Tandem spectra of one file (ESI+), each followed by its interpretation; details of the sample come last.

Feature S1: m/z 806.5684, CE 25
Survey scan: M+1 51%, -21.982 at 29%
# Vs, > 50 %
184.073 [C5H15NO4P+]
# W, ≤ 5 %
806.567 [C46H81NO8P+ (precursor)] 86.097
Lipid PC 38:6 (C46H80NO8P, [M+H]+); chains and positions are not fixed. Retention time: 22.2 min.

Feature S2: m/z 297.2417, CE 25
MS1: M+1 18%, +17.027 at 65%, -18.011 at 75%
# Vs, > 50 %
279.231 [C18H31O2+ loss of H2O]
# S, 20–50 %
95.086 [C7H11+] 121.101 [C9H13+ loss of C9H20O3] 261.221 [C18H29O+ loss of 2 H2O] 81.070 [C6H9+]
# M, 5–20 %
243.210 107.086 [C8H11+ loss of C10H22O3] 109.102 [C8H13+ loss of C10H20O3] 127.111 [C8H15O+ loss of C10H18O2] 135.117 [C10H15+ loss of C8H18O3] 173.132 141.126 133.101 [C10H13+ loss of C8H20O3] 169.159 [C11H21O+ loss of C7H12O2] 147.116 78.080
Composition C18H33O3+; not identified further. Retention time: 22.0 min.

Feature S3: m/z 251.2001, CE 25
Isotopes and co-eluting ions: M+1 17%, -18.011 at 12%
# Vs, > 50 %
251.200 [C16H27O2+ (precursor)]
# S, 20–50 %
215.179 [C16H23+ loss of 2 H2O] 233.190 [C16H25O+ loss of H2O] 81.070 [C6H9+ loss of C10H18O2] 121.101 [C9H13+ loss of C7H14O2] 107.086 [C8H11+ loss of C8H16O2]
# M, 5–20 %
93.070 [C7H9+ loss of C9H18O2] 95.086 [C7H11+ loss of C9H16O2] 113.096 [C7H13O+ loss of C9H14O] 97.065 [C6H9O+ loss of C10H18O] 119.086 [C9H11+ loss of C7H16O2] 135.116 [C10H15+ loss of C6H12O2] 149.133 [C11H17+ loss of C5H10O2] 133.101 [C10H13+ loss of C6H14O2] 98.984 109.101 [C8H13+ loss of C8H14O2] 91.054 [C7H7+ loss of C9H20O2] 149.096 [C10H13O+ loss of C6H14O] 99.080 [C6H11O+ loss of C10H16O] 135.080 [C9H11O+ loss of C7H16O] 127.112 [C8H15O+ loss of C8H12O] 123.117 [C9H15+ loss of C7H12O2] 87.937
Composition C16H27O2+; not identified further. Retention time: 22.1 min.

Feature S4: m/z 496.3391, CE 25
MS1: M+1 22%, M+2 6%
# Vs, > 50 %
184.073 [C5H15NO4P+] 104.107 [C5H14NO+]
# S, 20–50 %
496.337 [C24H51NO7P+ (precursor)]
# M, 5–20 %
301.214 478.328 [C24H49NO6P+ loss of H2O] 301.249 89.060 114.923 287.996 288.974 356.654 190.861
Fragments are those of a lysophosphatidylcholine. Mass fits LPC 16:0, C24H50NO7P, as [M+H]+. Retention time: 22.1 min.

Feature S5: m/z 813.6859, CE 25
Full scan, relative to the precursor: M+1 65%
# Vs, > 50 %
184.073 [C5H15NO4P+]
# M, 5–20 %
185.077
# W, ≤ 5 %
582.916 83.965 99.091
Level 3: SM 42:2;O2 | C47H93N2O6P | [M+H]+. Retention time: 22.1 min.

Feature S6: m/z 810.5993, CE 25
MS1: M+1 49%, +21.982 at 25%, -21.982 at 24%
# Vs, > 50 %
184.073 [C5H15NO4P+]
# M, 5–20 %
810.599 [C46H85NO8P+ (precursor)]
# W, ≤ 5 %
86.097 [C5H12N+]
[M+H]+ of PC 38:4, C46H84NO8P (rule-based lipid annotation). Sum composition; the individual chains are not resolved. Retention time: 22.1 min.

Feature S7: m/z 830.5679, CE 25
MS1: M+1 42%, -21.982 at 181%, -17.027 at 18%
# Vs, > 50 %
184.073 [C5H15NO4P+]
# M, 5–20 %
741.303
# W, ≤ 5 %
717.406 86.096
Composition C48H81NO8P+; not identified further. Likely class: Glycerophospholipids. Retention time: 22.1 min.

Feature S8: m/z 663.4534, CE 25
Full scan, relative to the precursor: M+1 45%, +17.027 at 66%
# Vs, > 50 %
495.265 [C30H40O4P+ loss of C12H24] 551.327 [C34H48O4P+ loss of C8H16]
# S, 20–50 %
607.390 [C38H56O4P+ loss of C4H8]
# M, 5–20 %
439.202 663.456 [C42H64O4P+ (precursor)]
# W, ≤ 5 %
383.138
Putatively Tris(2,4-di-tert-butylphenyl)phosphate (C42H63O4P, [M+H]+): CC(C)(C)c1ccc(OP(=O)(Oc2ccc(C(C)(C)C)cc2C(C)(C)C)Oc2ccc(C(C)(C)C)cc2C(C)(C)C)c(C(C)(C)C)c1. (Organic phosphoric acids and derivatives). Retention time: 22.1 min.

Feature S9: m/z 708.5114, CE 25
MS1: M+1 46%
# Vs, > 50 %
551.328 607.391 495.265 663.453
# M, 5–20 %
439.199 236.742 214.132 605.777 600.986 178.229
No annotation. Retention time: 22.1 min.

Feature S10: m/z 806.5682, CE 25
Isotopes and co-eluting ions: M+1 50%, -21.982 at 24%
# Vs, > 50 %
184.073 [C5H15NO4P+]
# W, ≤ 5 %
806.567 [C46H81NO8P+ (precursor)] 86.097
Lipid PC 38:6 (C46H80NO8P, [M+H]+); chains and positions are not fixed. Retention time: 22.0 min.

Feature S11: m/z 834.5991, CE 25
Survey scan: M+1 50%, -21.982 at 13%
# Vs, > 50 %
184.073 [C5H15NO4P+]
# M, 5–20 %
86.097 [C5H12N+] 834.601 [C48H85NO8P+ (precursor)]
# W, ≤ 5 %
125.000
Likely formula C48H84NO8P ([M+H]+, ion C48H85NO8P+). Likely class: Glycerophospholipids. Retention time: 22.0 min.

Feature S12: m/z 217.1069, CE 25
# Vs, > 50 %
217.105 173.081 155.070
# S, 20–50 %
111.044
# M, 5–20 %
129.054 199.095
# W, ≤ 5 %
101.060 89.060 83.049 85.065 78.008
Not annotated. Retention time: 22.1 min.

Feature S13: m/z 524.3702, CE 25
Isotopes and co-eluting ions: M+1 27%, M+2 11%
# Vs, > 50 %
184.073 [C5H15NO4P+] 104.107 [C5H14NO+] 524.370 [C26H55NO7P+ (precursor)]
# M, 5–20 %
110.941 445.426 216.968
Fragments are those of a lysophosphatidylcholine. Mass fits LPC 18:0, C26H54NO7P, as [M+H]+. Retention time: 22.0 min.

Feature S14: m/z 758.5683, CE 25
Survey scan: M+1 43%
# Vs, > 50 %
184.073 [C5H15NO4P+]
# M, 5–20 %
758.568 [C42H81NO8P+ (precursor)]
# W, ≤ 5 %
86.097
Lipid PC 34:2 (C42H80NO8P, [M+H]+); chains and positions are not fixed. Retention time: 22.1 min.

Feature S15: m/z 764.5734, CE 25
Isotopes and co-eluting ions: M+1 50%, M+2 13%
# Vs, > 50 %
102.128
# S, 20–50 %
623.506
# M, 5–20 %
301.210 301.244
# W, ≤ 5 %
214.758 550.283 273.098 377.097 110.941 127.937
Not annotated. Retention time: 22.1 min.

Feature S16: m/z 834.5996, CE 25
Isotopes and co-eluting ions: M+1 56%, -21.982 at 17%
# Vs, > 50 %
184.073 [C5H15NO4P+]
# M, 5–20 %
834.592 [C48H85NO8P+ (precursor)]
# W, ≤ 5 %
86.097 [C5H12N+]
phosphatidylcholine; PC 40:6; C48H84NO8P; [M+H]+. Retention time: 22.2 min.

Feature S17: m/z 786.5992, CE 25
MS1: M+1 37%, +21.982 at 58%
# Vs, > 50 %
184.073 [C5H15NO4P+]
# M, 5–20 %
786.598 [C44H85NO8P+ (precursor)]
# W, ≤ 5 %
301.229 86.097 125.000
Lipid: PC 36:2 (C44H84NO8P, [M+H]+). Sum composition; the individual chains are not resolved. Retention time: 22.0 min.

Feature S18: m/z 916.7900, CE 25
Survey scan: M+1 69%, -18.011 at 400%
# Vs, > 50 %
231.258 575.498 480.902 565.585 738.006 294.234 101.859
Unassigned. Retention time: 22.1 min.

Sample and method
Source: Mus musculus
Mass spectrometer: Thermo Q Exactive Plus Orbitrap
Run details: genotype: wild type; time: 3 h NAC; method: positive mode, reversed phase C18; treatment: 24 h fasting then N-acetylcysteine; material: liver; chromatography: Reversed phase; ACQUITY UPLC CSH C18 (100 x 2.1mm,1.7um)
Project: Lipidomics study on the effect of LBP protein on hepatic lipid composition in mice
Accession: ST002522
